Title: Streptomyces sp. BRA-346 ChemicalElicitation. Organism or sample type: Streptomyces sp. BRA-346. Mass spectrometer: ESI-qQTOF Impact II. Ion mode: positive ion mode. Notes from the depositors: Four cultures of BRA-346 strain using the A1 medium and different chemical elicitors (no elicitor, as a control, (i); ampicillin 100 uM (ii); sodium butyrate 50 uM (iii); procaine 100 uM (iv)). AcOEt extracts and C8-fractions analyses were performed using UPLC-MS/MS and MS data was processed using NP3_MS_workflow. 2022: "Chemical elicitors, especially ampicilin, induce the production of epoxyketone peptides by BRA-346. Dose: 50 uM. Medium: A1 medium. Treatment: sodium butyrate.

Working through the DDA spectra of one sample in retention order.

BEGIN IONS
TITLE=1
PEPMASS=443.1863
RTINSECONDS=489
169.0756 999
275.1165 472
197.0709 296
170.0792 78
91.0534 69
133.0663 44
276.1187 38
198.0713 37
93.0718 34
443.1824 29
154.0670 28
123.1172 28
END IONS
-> Not annotated.

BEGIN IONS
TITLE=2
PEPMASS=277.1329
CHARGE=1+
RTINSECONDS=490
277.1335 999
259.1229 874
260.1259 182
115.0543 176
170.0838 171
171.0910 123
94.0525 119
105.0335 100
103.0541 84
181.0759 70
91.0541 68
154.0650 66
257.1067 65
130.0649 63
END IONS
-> The ion is C18H17N2O+.
Peaks: 277.1335 C18H17N2O+ precursor; 259.1229 C18H15N2+ (loss of H2O); 181.0759 C12H9N2+ (loss of C6H8O); 171.0910 C11H11N2+; 170.0838 C11H10N2+•; 154.0650 C11H8N+; 130.0649 C9H8N+; 115.0543 C9H7+; 105.0335 C7H5O+; 103.0541 C8H7+; 94.0525 C5H6N2+•; 91.0541 C7H7+

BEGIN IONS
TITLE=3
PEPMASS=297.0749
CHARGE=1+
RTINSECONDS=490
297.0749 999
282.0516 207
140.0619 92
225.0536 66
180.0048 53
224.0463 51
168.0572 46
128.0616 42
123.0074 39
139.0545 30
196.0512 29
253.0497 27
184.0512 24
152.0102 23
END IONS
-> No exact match. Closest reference: Negletein, COc1cc2oc(-c3ccccc3)cc(=O)c2c(O)c1O ([M+H]+ 285.0757), shifted by +12.0000 (+C). Likely C17H12O5, observed as [M+H]+. The link is tentative.
Peaks: 297.0749 C17H13O5+ precursor; 282.0516 C16H10O5+•; 253.0497 C15H9O4+ (loss of C2H4O); 224.0463 C14H8O3+•; 196.0512 C13H8O2+•; 168.0572 C12H8O+•; 152.0102 C7H4O4+•; 140.0619 C11H8+•; 128.0616 C10H8+•

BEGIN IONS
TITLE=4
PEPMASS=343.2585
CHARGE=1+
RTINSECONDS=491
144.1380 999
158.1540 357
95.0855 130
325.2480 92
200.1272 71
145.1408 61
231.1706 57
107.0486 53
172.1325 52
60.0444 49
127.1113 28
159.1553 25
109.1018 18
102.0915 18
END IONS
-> Likely formula C18H34N2O4 ([M+H]+, ion C18H35N2O4+).
Peaks: 325.2480 C18H33N2O3+ (loss of H2O); 231.1706 C11H23N2O3+; 200.1272 C10H18NO3+; 172.1325 C9H18NO2+; 158.1540 C9H20NO+; 144.1380 C8H18NO+; 107.0486 C7H7O+; 95.0855 C7H11+; 60.0444 C2H6NO+

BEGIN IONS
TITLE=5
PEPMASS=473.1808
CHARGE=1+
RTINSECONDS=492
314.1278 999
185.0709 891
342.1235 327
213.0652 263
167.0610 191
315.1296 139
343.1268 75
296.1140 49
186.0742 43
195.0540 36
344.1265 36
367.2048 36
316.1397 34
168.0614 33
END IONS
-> Likely formula C26H24N4O5 ([M+H]+, ion C26H25N4O5+). Likely class: Carboxylic acids and derivatives.
Possible structures for C26H24N4O5 [M+H]+ (probability): O=C(NC(Cc1ccccc1)C(=O)N1CC(O)CC1C(=O)O)c1cc2c(cn1)[nH]c1ccccc12 (in silico) 11%; not listed 89%
Peaks: 342.1235 C21H16N3O2+; 314.1278 C20H16N3O+; 213.0652 C12H9N2O2+; 185.0709 C11H9N2O+; 167.0610 C11H7N2+
